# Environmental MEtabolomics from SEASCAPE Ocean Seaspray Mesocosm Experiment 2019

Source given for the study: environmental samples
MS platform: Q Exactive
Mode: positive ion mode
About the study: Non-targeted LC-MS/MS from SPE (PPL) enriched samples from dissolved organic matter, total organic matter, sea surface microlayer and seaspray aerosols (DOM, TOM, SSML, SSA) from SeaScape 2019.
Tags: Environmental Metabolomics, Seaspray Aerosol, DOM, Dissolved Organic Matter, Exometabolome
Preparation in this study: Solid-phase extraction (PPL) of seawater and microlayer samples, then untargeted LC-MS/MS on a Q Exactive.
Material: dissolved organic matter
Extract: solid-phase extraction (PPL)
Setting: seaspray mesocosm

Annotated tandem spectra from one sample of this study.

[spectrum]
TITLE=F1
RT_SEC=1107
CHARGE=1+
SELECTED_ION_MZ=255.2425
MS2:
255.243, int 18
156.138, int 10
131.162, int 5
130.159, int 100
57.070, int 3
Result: C15H31N2O+; most likely C15H30N2O as [M+H]+. No structure assigned.
Chance of each structure for C15H30N2O [M+H]+: 1,1-dibutyl-3-cyclohexylurea, CCCCN(CCCC)C(=O)NC1CCCCC1 (0.32); 3-cyclohexyl-1,1-bis(2-methylpropyl)urea, CC(C)CN(CC(C)C)C(=O)NC1CCCCC1 (0.17); something else (0.51)
Peak formulas, by exact mass: 255.243 C15H31N2O+ precursor; 156.138 C9H18NO+; 130.159 C8H20N+

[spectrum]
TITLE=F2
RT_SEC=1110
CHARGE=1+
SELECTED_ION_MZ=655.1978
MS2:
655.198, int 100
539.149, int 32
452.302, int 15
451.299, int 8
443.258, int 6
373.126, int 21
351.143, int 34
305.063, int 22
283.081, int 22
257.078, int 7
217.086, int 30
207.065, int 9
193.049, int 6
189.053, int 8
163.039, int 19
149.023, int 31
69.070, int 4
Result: C31H36NaO14+; most likely C31H36O14 as [M+Na]+. No structure assigned.
Peak formulas, by exact mass: 655.198 C31H36NaO14+ precursor; 539.149 C26H28NaO11+; 373.126 C18H22NaO7+; 351.143 C18H23O7+; 305.063 C13H14NaO7+; 283.081 C13H15O7+; 257.078 C13H14NaO4+; 217.086 C13H13O3+; 207.065 C11H11O4+; 193.049 C10H9O4+; 189.053 C9H10NaO3+; 163.039 C9H7O3+; 149.023 C8H5O3+; 69.070 C5H9+

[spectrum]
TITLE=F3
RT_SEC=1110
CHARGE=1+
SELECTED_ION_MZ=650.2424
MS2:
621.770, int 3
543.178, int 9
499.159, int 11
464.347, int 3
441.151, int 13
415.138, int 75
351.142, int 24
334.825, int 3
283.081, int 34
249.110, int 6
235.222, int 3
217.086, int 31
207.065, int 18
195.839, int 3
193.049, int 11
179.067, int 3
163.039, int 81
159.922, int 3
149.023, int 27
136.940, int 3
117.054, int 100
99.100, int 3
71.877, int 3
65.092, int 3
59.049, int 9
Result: C31H40NO14+; most likely C31H36O14 as [M+NH4]+. No structure assigned.
Peak formulas, by exact mass: 499.159 C26H27O10+; 415.138 C22H23O8+; 351.142 C18H23O7+; 283.081 C13H15O7+; 217.086 C13H13O3+; 207.065 C11H11O4+; 193.049 C10H9O4+; 163.039 C9H7O3+; 149.023 C8H5O3+; 117.054 C5H9O3+; 59.049 C3H7O+

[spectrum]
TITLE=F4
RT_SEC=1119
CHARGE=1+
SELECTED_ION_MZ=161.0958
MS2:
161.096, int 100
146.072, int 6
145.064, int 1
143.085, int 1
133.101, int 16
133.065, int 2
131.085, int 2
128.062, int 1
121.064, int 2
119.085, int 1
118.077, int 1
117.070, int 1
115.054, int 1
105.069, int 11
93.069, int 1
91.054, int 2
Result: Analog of 4-Phenyl-3-buten-2-one (CC(=O)C=Cc1ccccc1); mass difference +14.0157, +CH2. Ion C11H13O+, neutral C11H12O. Reads as one more CH2 (methylated form or homolog). The formula is firmer than the structure.
Peak formulas, by exact mass: 161.096 C11H13O+ precursor; 146.072 C10H10O+•; 145.064 C10H9O+; 143.085 C11H11+; 133.101 C10H13+; 131.085 C10H11+; 121.064 C8H9O+; 119.085 C9H11+; 117.070 C9H9+; 115.054 C9H7+; 105.069 C8H9+; 93.069 C7H9+; 91.054 C7H7+

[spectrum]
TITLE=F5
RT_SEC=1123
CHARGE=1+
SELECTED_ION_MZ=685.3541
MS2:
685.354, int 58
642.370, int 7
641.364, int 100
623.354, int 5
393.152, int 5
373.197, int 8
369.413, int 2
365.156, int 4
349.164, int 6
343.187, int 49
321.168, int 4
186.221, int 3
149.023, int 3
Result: C36H54NaO11+; most likely C36H54O11 as [M+Na]+. No structure assigned.
Peak formulas, by exact mass: 685.354 C36H54NaO11+ precursor; 641.364 C35H54NaO9+; 623.354 C35H52NaO8+; 393.152 C18H26NaO8+; 373.197 C20H30NaO5+; 365.156 C17H26NaO7+; 349.164 C19H25O6+; 343.187 C19H28NaO4+

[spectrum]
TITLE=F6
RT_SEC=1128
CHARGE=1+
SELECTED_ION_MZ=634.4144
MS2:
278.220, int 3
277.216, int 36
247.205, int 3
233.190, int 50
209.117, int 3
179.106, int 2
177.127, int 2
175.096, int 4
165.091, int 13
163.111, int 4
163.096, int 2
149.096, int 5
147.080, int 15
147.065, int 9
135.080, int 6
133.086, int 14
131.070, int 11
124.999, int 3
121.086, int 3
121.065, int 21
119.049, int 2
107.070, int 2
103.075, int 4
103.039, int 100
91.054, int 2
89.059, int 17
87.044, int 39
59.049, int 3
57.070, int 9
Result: C32H60NO11+; most likely C32H56O11 as [M+NH4]+. No structure assigned. Class: Benzene and substituted derivatives.
Chance of each structure for C32H56O11 [M+NH4]+: CC(C)(C)CC(C)(C)c1ccc(OCCOCCOCCOCCOCCOCCOCCOCCOCC(=O)O)cc1 (in silico) (0.09); CCCCCCCCc1ccccc1OCCOCCOCCOCCOCCOCCOCCOCCOCC(=O)O (0.06); CCCCCCCCc1ccc(OCCOCCOCCOCCOCCOCCOCCOCCOCC(=O)O)cc1 (0.03); something else (0.82)
Peak formulas, by exact mass: 277.216 C18H29O2+; 233.190 C16H25O+; 165.091 C10H13O2+; 149.096 C10H13O+; 147.080 C10H11O+; 147.065 C6H11O4+; 135.080 C9H11O+; 133.086 C6H13O3+; 131.070 C6H11O3+; 121.065 C8H9O+; 103.075 C5H11O2+; 103.039 C4H7O3+; 89.059 C4H9O2+; 87.044 C4H7O2+; 57.070 C4H9+

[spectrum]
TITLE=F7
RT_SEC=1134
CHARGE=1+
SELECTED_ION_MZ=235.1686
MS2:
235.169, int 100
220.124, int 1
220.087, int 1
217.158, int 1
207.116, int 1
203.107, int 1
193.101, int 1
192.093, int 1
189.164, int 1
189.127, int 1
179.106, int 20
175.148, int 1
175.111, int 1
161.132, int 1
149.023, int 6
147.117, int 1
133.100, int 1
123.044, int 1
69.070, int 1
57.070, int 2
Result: The ion is C15H23O2+.
Peak formulas, by exact mass: 235.169 C15H23O2+ precursor; 189.164 C14H21+; 179.106 C11H15O2+; 57.070 C4H9+

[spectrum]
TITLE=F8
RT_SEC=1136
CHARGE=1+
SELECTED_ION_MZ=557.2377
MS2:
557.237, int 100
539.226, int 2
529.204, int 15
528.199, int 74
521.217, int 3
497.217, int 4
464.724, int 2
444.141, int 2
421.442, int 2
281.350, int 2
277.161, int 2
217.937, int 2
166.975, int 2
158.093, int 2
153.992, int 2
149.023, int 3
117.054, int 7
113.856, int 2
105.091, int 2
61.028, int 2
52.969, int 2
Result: Formula C30H36O10 ([M+H]+), rings plus double bonds: 13. No structure assigned.
Peak formulas, by exact mass: 557.237 C30H37O10+ precursor; 528.199 C28H32O10+•; 521.217 C30H33O8+; 497.217 C28H33O8+; 149.023 C8H5O3+; 117.054 C5H9O3+

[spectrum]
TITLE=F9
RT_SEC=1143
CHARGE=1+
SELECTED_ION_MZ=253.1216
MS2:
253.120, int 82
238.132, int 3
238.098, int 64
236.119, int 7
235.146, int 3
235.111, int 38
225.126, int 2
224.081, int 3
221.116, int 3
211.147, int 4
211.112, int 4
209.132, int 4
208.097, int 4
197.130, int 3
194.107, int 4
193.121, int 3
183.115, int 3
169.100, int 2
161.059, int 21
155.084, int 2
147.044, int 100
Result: The ion is C17H17O2+.
Peak formulas, by exact mass: 253.120 C17H17O2+ precursor; 238.098 C16H14O2+•; 235.111 C17H15O+; 211.112 C15H15O+; 209.132 C16H17+; 161.059 C10H9O2+; 147.044 C9H7O2+

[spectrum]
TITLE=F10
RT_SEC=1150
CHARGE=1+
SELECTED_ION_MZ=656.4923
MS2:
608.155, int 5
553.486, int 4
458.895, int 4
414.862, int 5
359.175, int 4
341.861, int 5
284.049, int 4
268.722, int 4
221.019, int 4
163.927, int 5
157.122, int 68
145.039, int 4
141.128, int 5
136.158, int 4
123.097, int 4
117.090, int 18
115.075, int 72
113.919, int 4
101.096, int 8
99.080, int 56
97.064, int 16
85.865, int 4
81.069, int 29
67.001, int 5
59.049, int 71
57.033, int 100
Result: C33H70NO11+; most likely C33H66O11 as [M+NH4]+. No structure assigned.
Chance of each structure for C33H66O11 [M+NH4]+: C=CCOCC(C)OCC(C)OCC(C)OCC(C)OCC(C)OCC(C)OCC(C)OCC(C)OCC(C)OCC(C)O (in silico) (0.10); C=CCOC(C)COC(C)COC(C)COC(C)COC(C)COC(C)COC(C)COC(C)COC(C)COC(C)CO (in silico) (0.08); CCC(C)(C)C(=O)OCC(C)OCC(C)OCC(C)OCC(C)OCC(C)OCC(C)OCC(C)OCC(C)OCC(C)O (0.03); C=CCOCCCOCCCOCCCOCCCOCCCOCCCOCCCOCCCOCCCOCC(C)O (0.03); something else (0.76)
Peak formulas, by exact mass: 157.122 C9H17O2+; 117.090 C6H13O2+; 115.075 C6H11O2+; 101.096 C6H13O+; 99.080 C6H11O+; 97.064 C6H9O+; 81.069 C6H9+; 59.049 C3H7O+; 57.033 C3H5O+

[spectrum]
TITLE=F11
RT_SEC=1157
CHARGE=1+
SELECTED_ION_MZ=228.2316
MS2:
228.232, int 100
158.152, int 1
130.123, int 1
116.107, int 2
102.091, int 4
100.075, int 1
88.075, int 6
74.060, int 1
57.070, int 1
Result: [M+H]+ of C14H29NO: Tetradecanamide, CCCCCCCCCCCCCC(N)=O, or an isomer much like it. Class: Fatty Acyls.
Chance of each structure for C14H29NO [M+H]+: Tetradecanamide, CCCCCCCCCCCCCC(N)=O (0.90); something else (0.10)
Peak formulas, by exact mass: 228.232 C14H30NO+ precursor; 130.123 C7H16NO+; 116.107 C6H14NO+; 102.091 C5H12NO+; 100.075 C5H10NO+; 88.075 C4H10NO+; 74.060 C3H8NO+; 57.070 C4H9+

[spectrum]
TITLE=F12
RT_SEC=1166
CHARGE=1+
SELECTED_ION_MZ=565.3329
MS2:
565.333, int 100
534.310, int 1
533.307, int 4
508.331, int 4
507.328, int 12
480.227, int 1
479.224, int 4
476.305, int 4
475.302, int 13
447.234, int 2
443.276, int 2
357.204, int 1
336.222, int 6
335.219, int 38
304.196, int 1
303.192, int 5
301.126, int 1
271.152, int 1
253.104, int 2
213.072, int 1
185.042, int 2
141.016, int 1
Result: C29H50NaO9+; most likely C29H50O9 as [M+Na]+. No structure assigned.
Peak formulas, by exact mass: 565.333 C29H50NaO9+ precursor; 533.307 C28H46NaO8+; 507.328 C27H48NaO7+; 479.224 C23H36NaO9+; 475.302 C26H44NaO6+; 447.234 C23H36NaO7+; 443.276 C25H40NaO5+; 335.219 C18H32NaO4+; 303.192 C17H28NaO3+; 253.104 C11H18NaO5+; 185.042 C6H10NaO5+

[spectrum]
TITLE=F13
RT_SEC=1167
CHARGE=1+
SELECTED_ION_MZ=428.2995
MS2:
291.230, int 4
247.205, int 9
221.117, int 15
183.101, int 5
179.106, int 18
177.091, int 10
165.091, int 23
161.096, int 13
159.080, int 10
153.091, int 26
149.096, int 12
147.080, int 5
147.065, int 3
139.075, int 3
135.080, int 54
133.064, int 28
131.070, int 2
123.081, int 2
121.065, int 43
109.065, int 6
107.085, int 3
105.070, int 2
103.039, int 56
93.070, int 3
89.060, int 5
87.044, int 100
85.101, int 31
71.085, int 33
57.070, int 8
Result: The ion is C23H42NO6+.
Peak formulas, by exact mass: 247.205 C17H27O+; 221.117 C13H17O3+; 183.101 C10H15O3+; 179.106 C11H15O2+; 177.091 C11H13O2+; 165.091 C10H13O2+; 161.096 C11H13O+; 159.080 C11H11O+; 153.091 C9H13O2+; 149.096 C10H13O+; 147.080 C10H11O+; 135.080 C9H11O+; 133.064 C9H9O+; 121.065 C8H9O+; 109.065 C7H9O+; 103.039 C4H7O3+; 87.044 C4H7O2+; 85.101 C6H13+; 71.085 C5H11+; 57.070 C4H9+

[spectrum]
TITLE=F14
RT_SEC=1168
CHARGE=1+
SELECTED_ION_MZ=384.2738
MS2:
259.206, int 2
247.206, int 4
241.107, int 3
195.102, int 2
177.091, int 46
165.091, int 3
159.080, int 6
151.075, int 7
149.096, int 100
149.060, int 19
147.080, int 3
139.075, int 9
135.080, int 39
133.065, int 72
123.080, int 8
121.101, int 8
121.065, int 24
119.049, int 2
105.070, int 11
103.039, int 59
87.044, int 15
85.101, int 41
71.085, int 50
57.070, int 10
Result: The ion is C21H38NO5+.
Peak formulas, by exact mass: 177.091 C11H13O2+; 159.080 C11H11O+; 151.075 C9H11O2+; 149.096 C10H13O+; 149.060 C9H9O2+; 139.075 C8H11O2+; 135.080 C9H11O+; 133.065 C9H9O+; 123.080 C8H11O+; 121.101 C9H13+; 121.065 C8H9O+; 105.070 C8H9+; 103.039 C4H7O3+; 87.044 C4H7O2+; 85.101 C6H13+; 71.085 C5H11+; 57.070 C4H9+

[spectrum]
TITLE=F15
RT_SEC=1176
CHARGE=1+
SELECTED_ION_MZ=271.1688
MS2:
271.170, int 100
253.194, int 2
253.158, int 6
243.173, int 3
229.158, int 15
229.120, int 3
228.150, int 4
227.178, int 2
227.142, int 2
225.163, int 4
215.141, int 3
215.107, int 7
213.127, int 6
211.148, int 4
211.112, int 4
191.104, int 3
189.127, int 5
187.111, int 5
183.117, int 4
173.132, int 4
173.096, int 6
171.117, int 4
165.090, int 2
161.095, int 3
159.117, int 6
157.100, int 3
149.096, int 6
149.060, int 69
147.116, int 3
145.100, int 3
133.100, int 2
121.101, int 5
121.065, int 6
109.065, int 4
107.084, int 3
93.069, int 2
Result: The ion is C18H23O2+.
Peak formulas, by exact mass: 271.170 C18H23O2+ precursor; 253.158 C18H21O+; 243.173 C17H23O+; 229.158 C16H21O+; 225.163 C17H21+; 215.107 C14H15O2+; 213.127 C15H17O+; 211.148 C16H19+; 211.112 C15H15O+; 189.127 C13H17O+; 187.111 C13H15O+; 183.117 C14H15+; 173.132 C13H17+; 173.096 C12H13O+; 171.117 C13H15+; 159.117 C12H15+; 149.096 C10H13O+; 149.060 C9H9O2+; 145.100 C11H13+; 121.101 C9H13+; 121.065 C8H9O+; 109.065 C7H9O+; 107.084 C8H11+

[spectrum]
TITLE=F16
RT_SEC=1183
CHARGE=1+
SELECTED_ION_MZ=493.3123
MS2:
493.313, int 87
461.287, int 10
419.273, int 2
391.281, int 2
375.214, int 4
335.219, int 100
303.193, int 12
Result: C26H46NaO7+; most likely C26H46O7 as [M+Na]+. No structure assigned.
Peak formulas, by exact mass: 493.313 C26H46NaO7+ precursor; 461.287 C25H42NaO6+; 375.214 C20H32NaO5+; 335.219 C18H32NaO4+; 303.193 C17H28NaO3+

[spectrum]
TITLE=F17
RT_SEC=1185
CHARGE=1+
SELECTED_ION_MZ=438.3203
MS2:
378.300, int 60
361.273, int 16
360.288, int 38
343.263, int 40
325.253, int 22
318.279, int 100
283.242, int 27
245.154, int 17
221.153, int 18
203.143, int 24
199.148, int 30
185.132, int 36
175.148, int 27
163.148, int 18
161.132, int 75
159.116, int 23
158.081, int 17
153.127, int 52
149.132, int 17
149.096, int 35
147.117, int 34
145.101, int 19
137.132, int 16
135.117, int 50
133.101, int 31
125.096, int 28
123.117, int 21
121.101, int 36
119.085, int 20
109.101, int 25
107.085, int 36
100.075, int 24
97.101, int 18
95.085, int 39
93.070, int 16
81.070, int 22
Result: The ion is C25H44NO5+.
Peak formulas, by exact mass: 378.300 C23H40NO3+; 361.273 C23H37O3+; 360.288 C23H38NO2+; 343.263 C23H35O2+; 325.253 C23H33O+; 318.279 C21H36NO+; 221.153 C14H21O2+; 203.143 C14H19O+; 199.148 C15H19+; 185.132 C14H17+; 175.148 C13H19+; 163.148 C12H19+; 161.132 C12H17+; 159.116 C12H15+; 158.081 C7H12NO3+; 153.127 C10H17O+; 149.132 C11H17+; 149.096 C10H13O+; 147.117 C11H15+; 145.101 C11H13+; 137.132 C10H17+; 135.117 C10H15+; 133.101 C10H13+; 125.096 C8H13O+; 123.117 C9H15+; 121.101 C9H13+; 119.085 C9H11+; 109.101 C8H13+; 107.085 C8H11+; 100.075 C5H10NO+; 97.101 C7H13+; 95.085 C7H11+; 93.070 C7H9+; 81.070 C6H9+

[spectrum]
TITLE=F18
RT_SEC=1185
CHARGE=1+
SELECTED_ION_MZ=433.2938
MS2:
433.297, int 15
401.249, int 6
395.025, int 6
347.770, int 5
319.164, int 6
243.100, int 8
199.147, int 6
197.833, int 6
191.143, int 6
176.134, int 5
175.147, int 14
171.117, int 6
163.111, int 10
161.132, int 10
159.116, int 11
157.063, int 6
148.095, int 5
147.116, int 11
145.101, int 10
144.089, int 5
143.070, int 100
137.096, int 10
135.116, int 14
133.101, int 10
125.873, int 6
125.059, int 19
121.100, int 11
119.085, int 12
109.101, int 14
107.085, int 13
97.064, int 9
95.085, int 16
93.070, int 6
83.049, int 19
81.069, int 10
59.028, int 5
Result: The ion is C26H41O5+.
Peak formulas, by exact mass: 433.297 C26H41O5+ precursor; 199.147 C15H19+; 191.143 C13H19O+; 175.147 C13H19+; 163.111 C11H15O+; 161.132 C12H17+; 159.116 C12H15+; 147.116 C11H15+; 145.101 C11H13+; 143.070 C7H11O3+; 137.096 C9H13O+; 135.116 C10H15+; 133.101 C10H13+; 125.059 C7H9O2+; 121.100 C9H13+; 119.085 C9H11+; 109.101 C8H13+; 107.085 C8H11+; 97.064 C6H9O+; 95.085 C7H11+; 93.070 C7H9+; 83.049 C5H7O+; 81.069 C6H9+
